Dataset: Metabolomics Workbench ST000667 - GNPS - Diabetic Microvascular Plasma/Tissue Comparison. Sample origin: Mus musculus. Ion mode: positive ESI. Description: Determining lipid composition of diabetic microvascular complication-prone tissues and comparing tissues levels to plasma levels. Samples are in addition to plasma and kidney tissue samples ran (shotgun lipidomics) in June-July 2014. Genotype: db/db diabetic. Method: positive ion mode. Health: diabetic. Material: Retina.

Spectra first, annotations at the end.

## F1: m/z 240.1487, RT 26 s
HIGH [above 50% of base peak]: 240.151 [C15H18N3+ (precursor)] | MID [10-50%]: 108.082 / 133.076 [C8H9N2+] / 223.124 [C15H15N2+ (NH3 lost)] | LOW [below 10%]: 65.042 / 77.043 / 89.038 / 91.055 [C7H7+] / 93.059 / 106.065 [C7H8N+] / 116.050 [C8H6N+] / 117.055 / 118.068 / 119.929 / 132.069 / 149.029 / 208.100 [C14H12N2+•] / 224.141
## F2: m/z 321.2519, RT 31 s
HIGH [above 50% of base peak]: 321.253 [C19H33N2O2+ (precursor)] | MID [10-50%]: 123.116 [C9H15+] / 248.165 [C15H22NO2+ (C4H11N lost)] | LOW [below 10%]: 58.068 / 81.071 [C6H9+] / 96.925 / 150.090 / 159.107 / 160.076 / 160.908 / 182.119 / 192.102 / 192.139 / 201.028 / 230.150 / 238.947 / 261.037 / 303.144
## F3: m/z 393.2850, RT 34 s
HIGH [above 50% of base peak]: 376.259 [C21H34N3O3+ (NH3 lost)] | MID [10-50%]: 293.186 [C16H25N2O3+] / 302.186 [C19H26O3+•] | LOW [below 10%]: 57.073 / 208.144 / 209.129 [C11H17N2O2+] / 218.129 / 219.113 / 275.176 [C16H23N2O2+] / 292.202 [C16H26N3O2+] / 358.248 / 375.060 / 377.074 / 377.248 / 377.368 / 377.682 / 377.824 / 393.287 [C21H37N4O3+ (precursor)]
## F4: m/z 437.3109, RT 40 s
HIGH [above 50% of base peak]: 336.228 [C18H30N3O3+] / 420.284 [C23H38N3O4+ (NH3 lost)] | MID [10-50%]: 252.170 [C13H22N3O2+] / 377.262 / 437.312 [C23H41N4O4+ (precursor)] | LOW [below 10%]: 57.073 / 223.129 / 256.964 / 303.119 / 303.194 / 307.193 / 308.198 / 318.215 / 376.258 [C21H34N3O3+ (C2H7NO lost)] / 402.271 / 435.804
## F5: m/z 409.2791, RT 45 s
HIGH [above 50% of base peak]: 392.255 [C21H34N3O4+ (NH3 lost)] | MID [10-50%]: 308.197 [C16H26N3O3+] / 374.244 [C21H32N3O3+ (H2O + NH3 lost)] | LOW [below 10%]: 57.073 / 207.113 [C11H15N2O2+] / 224.139 [C11H18N3O2+] / 290.186 / 409.280 [C21H37N4O4+ (precursor)]
## F6: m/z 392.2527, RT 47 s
HIGH [above 50% of base peak]: 308.197 [C16H26N3O3+ (C5H8O lost)] / 374.242 [C21H32N3O3+ (H2O lost)] / 392.253 [C21H34N3O4+ (precursor)] | MID [10-50%]: 207.112 [C11H15N2O2+] / 224.139 [C11H18N3O2+] | LOW [below 10%]: 57.073 / 123.055 / 234.125 / 271.937 / 290.185 / 291.177 / 318.180 / 373.975 / 375.248
## F7: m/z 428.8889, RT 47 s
HIGH [above 50% of base peak]: 318.921 / 428.887 [C9H16Cl6O4P+ (precursor)] | MID [10-50%]: 98.985 / 208.952 [C3H8Cl2O4P+] | LOW [below 10%]: 75.001 / 80.976 / 110.974 / 208.977 / 282.949 / 319.002
## F8: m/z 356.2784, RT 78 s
HIGH [above 50% of base peak]: 227.127 [C12H19O4+] | MID [10-50%]: 59.062 / 121.066 [C8H9O+] / 145.102 [C11H13+] / 165.091 [C10H13O2+] / 249.182 / 253.137 / 296.182 / 321.283 / 339.258 / 339.291 | LOW [below 10%]: 57.073 / 95.084 / 109.103 / 123.118 [C9H15+] / 130.892 / 303.263 / 321.298
## F9: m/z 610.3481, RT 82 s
HIGH [above 50% of base peak]: 610.352 [C32H53NO8P+ (precursor)] | MID [10-50%]: 184.074 [C5H15NO4P+] | LOW [below 10%]: 86.097 / 124.999 / 166.068 / 185.221 / 300.120 / 355.066 / 355.074
## F10: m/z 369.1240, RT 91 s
HIGH [above 50% of base peak]: 327.078 [C18H16O4P+ (C3H6 lost)] / 369.126 [C21H22O4P+ (precursor)] | MID [10-50%]: 153.072 / 215.027 | LOW [below 10%]: 144.108 / 152.063 / 166.082 / 171.085 / 187.032 / 228.089 / 233.039 / 251.042
## F11: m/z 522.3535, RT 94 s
HIGH [above 50% of base peak]: 184.073 [C5H15NO4P+] / 522.354 [C26H53NO7P+ (precursor)] | MID [10-50%]: 328.319 | LOW [below 10%]: 86.097 / 125.000 / 166.063 / 477.221 / 487.371 / 504.342 / 505.403 / 520.695
## F12: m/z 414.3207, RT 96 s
HIGH [above 50% of base peak]: 271.153 [C14H23O5+] / 397.294 [C23H41O5+ (NH3 lost)] / 414.321 [C23H44NO5+ (precursor)] | MID [10-50%]: 121.065 [C8H9O+] / 165.090 [C10H13O2+] | LOW [below 10%]: 71.087 / 89.060 / 133.087 / 147.080 / 177.109 / 183.104 / 209.113 / 209.121 / 227.130 / 232.979 / 247.206 / 312.014 / 379.330
## F13: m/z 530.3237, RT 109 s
HIGH [above 50% of base peak]: 389.304 [C25H41O3+] / 530.319 [C27H49NO7P+ (precursor)] | LOW [below 10%]: 59.061 / 93.070 / 121.106 / 135.114 / 143.077 / 164.013 / 217.195 / 358.310 / 472.298 / 512.310
## F14: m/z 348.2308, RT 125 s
HIGH [above 50% of base peak]: 119.087 [C9H11+] | MID [10-50%]: 91.056 / 331.206 [C24H27O+ (NH3 lost)] / 348.232 [C24H30NO+ (precursor)] | LOW [below 10%]: 253.159
## F15: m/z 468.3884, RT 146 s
HIGH [above 50% of base peak]: 468.388 [C24H54NO7+ (precursor)] | MID [10-50%]: 133.086 / 177.114 / 283.175 [C12H27O7+] / 451.363 [C24H51O7+ (NH3 lost)] / 451.377 | LOW [below 10%]: 89.057 / 89.063 / 321.314 [C22H41O+] / 410.419 / 451.342
## F16: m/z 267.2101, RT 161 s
HIGH [above 50% of base peak]: 267.210 [C20H27+ (precursor)] | MID [10-50%]: 119.086 [C9H11+] / 185.132 [C14H17+ (C6H10 lost)] / 197.132 [C15H17+ (C5H10 lost)] / 211.147 [C16H19+ (C4H8 lost)] | LOW [below 10%]: 105.069 [C8H9+] / 133.104 / 141.069 [C11H9+] / 143.084 / 145.100 / 155.084 / 156.093 [C12H12+•] / 157.102 [C12H13+] / 169.100 / 171.118 [C13H15+ (C7H12 lost)] / 181.097 / 183.117 [C14H15+ (C6H12 lost)] / 199.149 [C15H19+ (C5H8 lost)]
## F17: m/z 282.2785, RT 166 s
HIGH [above 50% of base peak]: 282.279 [C18H36NO+ (precursor)] | MID [10-50%]: 247.242 [C18H31+ (H2O + NH3 lost)] / 265.252 [C18H33O+ (NH3 lost)] | LOW [below 10%]: 55.057 / 57.074 / 69.071 / 81.072 / 83.087 / 95.086 [C7H11+] / 97.102 [C7H13+] / 111.118 [C8H15+] / 121.102 [C9H13+] / 123.118 [C9H15+] / 128.107 [C7H14NO+] / 135.117 [C10H15+] / 149.133 [C11H17+] / 163.147 / 180.978
## F18: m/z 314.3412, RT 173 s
HIGH [above 50% of base peak]: 286.309 [C18H40NO+ (C2H4 lost)] / 296.295 | LOW [below 10%]: 57.073 / 57.083 / 62.062 / 71.087 / 72.046 / 91.055 / 149.021 / 150.029 / 206.089 / 268.301 [C18H38N+ (C2H6O lost)] / 279.225 / 297.280
## F19: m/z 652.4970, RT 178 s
HIGH [above 50% of base peak]: 309.278 [C20H37O2+] / 652.496 [C34H70NO10+ (precursor)] | MID [10-50%]: 635.476 [C34H67O10+ (NH3 lost)] | LOW [below 10%]: 133.088 / 184.073 / 312.910 / 441.355
## F20: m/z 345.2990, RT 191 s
HIGH [above 50% of base peak]: 327.289 [C20H39O3+ (H2O lost)] | MID [10-50%]: 253.253 [C17H33O+ (C3H8O3 lost)] / 328.081 / 345.303 [C20H41O4+ (precursor)] | LOW [below 10%]: 57.072 / 67.058 / 71.087 / 81.071 / 85.103 / 95.086 [C7H11+] / 97.103 / 109.101 [C8H13+] / 123.115 / 195.033 / 199.025 / 262.983 / 271.267 / 287.317

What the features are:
F1 (240.1487): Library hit: Ditolylguanidine; C15H17N3; [M+H]+; Cc1ccccc1N=C(N)Nc1ccccc1C. Isomers are not excluded. Compound class: Benzenoids > Benzene and substituted derivatives.
F2 (321.2519): Likely formula C19H32N2O2 ([M+H]+, ion C19H33N2O2+). (p = 0.96)
F3 (393.2850): Composition C21H37N4O3+; not identified further. Class: Benzene and substituted derivatives.
F4 (437.3109): Ion formula probably C23H41N4O4+. (p = 0.77)
F5 (409.2791): Ion formula probably C21H37N4O4+. (p = 0.89)
F6 (392.2527): Ion formula probably C21H34N3O4+.
F7 (428.8889): [M+H]+, C9H15Cl6O4P, O=P(OC(CCl)CCl)(OC(CCl)CCl)OC(CCl)CCl, Tris(1,3-dichloro-2-propyl) phosphate [level 2]. (Organic phosphoric acids and derivatives)
F8 (356.2784): Composition C20H38NO4+; not identified further. (p = 0.99)
F9 (610.3481): PC 24:6, C32H52NO8P, [M+H]+; phosphatidylcholine by its class-specific fragments. Only the total of carbons and double bonds is known.
F10 (369.1240): Level 2: 2-Isopropylphenyl diphenyl phosphate | C21H21O4P | [M+H]+ | CC(C)c1ccccc1OP(=O)(Oc1ccccc1)Oc1ccccc1
F11 (522.3535): Composition C26H53NO7P+; not identified further. Class: Glycerophospholipids.
F12 (414.3207): Likely formula C23H40O5 ([M+NH4]+, ion C23H44NO5+).
Possible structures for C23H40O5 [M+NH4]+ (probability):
  CCCCCCC(C)(C)c1ccc(OCCOCCOCCOCCO)cc1 30%
  something else 70%
F13 (530.3237): Lipid: LPE 22:4 (C27H48NO7P, [M+H]+). Double-bond position and branching are not determined.
F14 (348.2308): Likely formula C24H26O ([M+NH4]+, ion C24H30NO+). (p = 0.90).
Possible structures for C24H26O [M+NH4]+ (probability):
  2,4-Bis(1-methyl-1-phenylethyl)phenol, CC(C)(c1ccccc1)c1ccc(O)c(C(C)(C)c2ccccc2)c1 18%
  3,5-bis(2-phenylpropan-2-yl)phenol, CC(C)(c1ccccc1)c1cc(O)cc(C(C)(C)c2ccccc2)c1 3%
  something else 79%
F15 (468.3884): Composition C24H54NO7+; not identified further. Class: Organooxygen compounds. (p = 1.00)
F16 (267.2101): Composition C20H27+; not identified further.
F17 (282.2785): Likely formula C18H35NO ([M+H]+, ion C18H36NO+). Class: Fatty Acyls. (p = 0.90)
F18 (314.3412): Composition C20H44NO+; not identified further.
F19 (652.4970): Likely formula C34H66O10 ([M+NH4]+, ion C34H70NO10+).
Possible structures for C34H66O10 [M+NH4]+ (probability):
  CCCCCCCCC=CCCCCCCCC(=O)OCCOCCOCCOCCOCCOCCOCCOCCO 46%
  something else 54%
F20 (345.2990): Composition C20H41O4+; not identified further. Another ion of the same compound would help confirm this.
